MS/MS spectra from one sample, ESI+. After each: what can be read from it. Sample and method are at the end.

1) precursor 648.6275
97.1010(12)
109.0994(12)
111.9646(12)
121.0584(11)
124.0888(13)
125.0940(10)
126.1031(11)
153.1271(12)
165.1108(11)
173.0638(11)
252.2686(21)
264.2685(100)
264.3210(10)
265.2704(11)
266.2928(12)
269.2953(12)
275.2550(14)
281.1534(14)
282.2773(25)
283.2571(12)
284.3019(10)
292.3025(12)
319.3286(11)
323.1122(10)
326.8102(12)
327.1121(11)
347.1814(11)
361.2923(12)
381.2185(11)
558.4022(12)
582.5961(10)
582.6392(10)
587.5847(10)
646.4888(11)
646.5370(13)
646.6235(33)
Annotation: Head-group and chain ions give ceramide: Cer 18:1;O2/24:1, C42H81NO3, [M+H]+. Eluted at 9.8 min.
Peak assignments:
  97.1010: C7H13+
  153.1271: C10H17O+
  252.2686: C17H34N+
  582.5961: C41H76N+ loss of CH6O3

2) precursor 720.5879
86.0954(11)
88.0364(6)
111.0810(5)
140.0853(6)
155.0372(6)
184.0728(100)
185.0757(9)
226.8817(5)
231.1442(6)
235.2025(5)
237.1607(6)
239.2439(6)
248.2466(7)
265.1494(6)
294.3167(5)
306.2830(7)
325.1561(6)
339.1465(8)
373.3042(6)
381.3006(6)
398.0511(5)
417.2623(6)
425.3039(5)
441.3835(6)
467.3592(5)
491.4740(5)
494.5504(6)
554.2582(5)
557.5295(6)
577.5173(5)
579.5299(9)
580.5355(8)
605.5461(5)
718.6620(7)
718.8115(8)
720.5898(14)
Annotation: ether phosphatidylcholine; PC O-32:0; C40H82NO7P; [M+H]+. Eluted at 10.7 min.
Peak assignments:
  111.0810: C7H11O+
  237.1607: C11H26O3P+
  294.3167: C20H40N+
  325.1561: C17H26O4P+
  381.3006: C23H41O4+
  425.3039: C21H46O6P+
  557.5295: C38H69O2+
  577.5173: C37H69O4+
  720.5898: C40H83NO7P+ precursor

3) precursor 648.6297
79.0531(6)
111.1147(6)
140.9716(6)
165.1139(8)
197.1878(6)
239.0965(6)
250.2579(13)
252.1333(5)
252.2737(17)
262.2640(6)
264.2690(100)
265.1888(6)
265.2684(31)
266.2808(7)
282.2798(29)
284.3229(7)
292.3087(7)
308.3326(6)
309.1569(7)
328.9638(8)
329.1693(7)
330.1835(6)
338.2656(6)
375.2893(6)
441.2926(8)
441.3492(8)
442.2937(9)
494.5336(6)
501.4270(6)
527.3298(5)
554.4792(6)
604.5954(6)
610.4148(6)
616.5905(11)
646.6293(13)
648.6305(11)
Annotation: Cer 18:1;O2/24:1, C42H81NO3, [M+H]+; ceramide by its class-specific fragments. Eluted at 10.8 min.
Peak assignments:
  282.2798: C18H36NO+
  308.3326: C21H42N+
  648.6305: C42H82NO3+ precursor

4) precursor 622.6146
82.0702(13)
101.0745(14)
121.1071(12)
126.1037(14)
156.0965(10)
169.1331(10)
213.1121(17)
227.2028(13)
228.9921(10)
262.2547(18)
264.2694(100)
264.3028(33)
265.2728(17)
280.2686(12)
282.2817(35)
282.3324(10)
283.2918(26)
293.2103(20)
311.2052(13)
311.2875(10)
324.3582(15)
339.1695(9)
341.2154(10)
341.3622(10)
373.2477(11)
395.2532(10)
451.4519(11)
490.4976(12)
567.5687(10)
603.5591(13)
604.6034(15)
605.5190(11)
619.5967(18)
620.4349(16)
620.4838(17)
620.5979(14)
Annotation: Cer 18:1;O2/22:0, C40H79NO3, [M+H]+; ceramide by its class-specific fragments. Eluted at 11.2 min.
Peak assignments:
  262.2547: C18H32N+
  451.4519: C30H59O2+
  490.4976: C33H64NO+
  604.6034: C40H78NO2+ loss of H2O

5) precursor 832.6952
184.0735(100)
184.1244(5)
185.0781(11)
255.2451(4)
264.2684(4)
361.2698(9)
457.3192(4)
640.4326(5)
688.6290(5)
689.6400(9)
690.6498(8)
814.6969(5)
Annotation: Unassigned. Eluted at 11.3 min.

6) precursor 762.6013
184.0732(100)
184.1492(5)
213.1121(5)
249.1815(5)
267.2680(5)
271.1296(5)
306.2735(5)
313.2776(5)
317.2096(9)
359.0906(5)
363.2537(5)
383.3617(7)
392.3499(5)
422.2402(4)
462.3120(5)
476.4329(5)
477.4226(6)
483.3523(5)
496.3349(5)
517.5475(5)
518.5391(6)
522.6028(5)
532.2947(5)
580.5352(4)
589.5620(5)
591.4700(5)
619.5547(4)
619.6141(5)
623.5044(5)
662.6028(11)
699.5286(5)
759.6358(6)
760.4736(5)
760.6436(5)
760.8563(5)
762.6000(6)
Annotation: Lipid: PC 34:0 (C42H84NO8P, [M+H]+). Eluted at 12.1 min.
Peak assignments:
  213.1121: C11H17O4+
  267.2680: C18H35O+
  271.1296: C10H24O6P+
  363.2537: C22H35O4+
  476.4329: C27H58NO5+
  623.5044: C34H72O7P+
  762.6000: C42H85NO8P+ precursor

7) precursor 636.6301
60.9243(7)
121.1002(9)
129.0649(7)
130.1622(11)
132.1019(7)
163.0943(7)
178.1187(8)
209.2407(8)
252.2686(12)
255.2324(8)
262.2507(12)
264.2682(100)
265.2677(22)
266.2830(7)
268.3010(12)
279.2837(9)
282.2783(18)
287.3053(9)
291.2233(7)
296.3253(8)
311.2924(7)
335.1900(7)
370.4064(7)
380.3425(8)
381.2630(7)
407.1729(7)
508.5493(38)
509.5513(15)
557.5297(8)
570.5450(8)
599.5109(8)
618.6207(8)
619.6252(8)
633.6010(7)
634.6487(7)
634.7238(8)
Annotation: Level 3: Cer 18:1;O2/23:0 | C41H81NO3 | [M+H]+. Eluted at 12.1 min.
Peak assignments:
  132.1019: C6H14NO2+
  252.2686: C17H34N+
  255.2324: C16H31O2+
  268.3010: C18H38N+
  282.2783: C18H36NO+
  370.4064: C24H52NO+
  618.6207: C41H80NO2+ loss of H2O

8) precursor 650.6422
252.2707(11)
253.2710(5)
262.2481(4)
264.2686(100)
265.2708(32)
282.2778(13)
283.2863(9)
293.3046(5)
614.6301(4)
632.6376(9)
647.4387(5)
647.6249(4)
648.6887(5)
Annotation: Head-group and chain ions give ceramide: Cer 18:1;O2/24:0, C42H83NO3, [M+H]+. Double-bond positions are not determined. Eluted at 12.4 min.
Peak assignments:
  632.6376: C42H82NO2+ loss of H2O

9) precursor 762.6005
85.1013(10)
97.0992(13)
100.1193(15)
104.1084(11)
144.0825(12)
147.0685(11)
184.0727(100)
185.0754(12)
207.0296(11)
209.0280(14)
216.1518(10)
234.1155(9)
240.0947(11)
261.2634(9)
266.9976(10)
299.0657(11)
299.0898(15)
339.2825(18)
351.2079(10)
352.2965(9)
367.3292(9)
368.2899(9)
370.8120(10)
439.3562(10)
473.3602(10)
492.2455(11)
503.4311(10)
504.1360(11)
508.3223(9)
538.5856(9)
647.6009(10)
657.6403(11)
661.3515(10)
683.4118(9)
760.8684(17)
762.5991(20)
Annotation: [M+H]+ of PC 34:0, C42H84NO8P (rule-based lipid annotation). Eluted at 12.8 min.
Peak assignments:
  85.1013: C6H13+
  147.0685: C9H9NO+•
  207.0296: C10H7O5+
  299.0898: C10H20O8P+
  351.2079: C20H32O3P+
  352.2965: C18H43NO3P+
  439.3562: C23H52O5P+
  657.6403: C41H85O5+
  762.5991: C42H85NO8P+ precursor

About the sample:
Sample origin: Homo sapiens sputum microbiota with fermented food microbes
Acquired on: maXis
Study design: Co-cultures of cystic fibrosis sputum samples with fermented food samples were grown in the WinCF system. Designs include fermented foods alone, sputum alone, sputum with food, and fermented foods at varying pH.
Material: cystic fibrosis sputum
Treatment: co-culture with fermented food FF5
Title: CF Sputum vs. Food
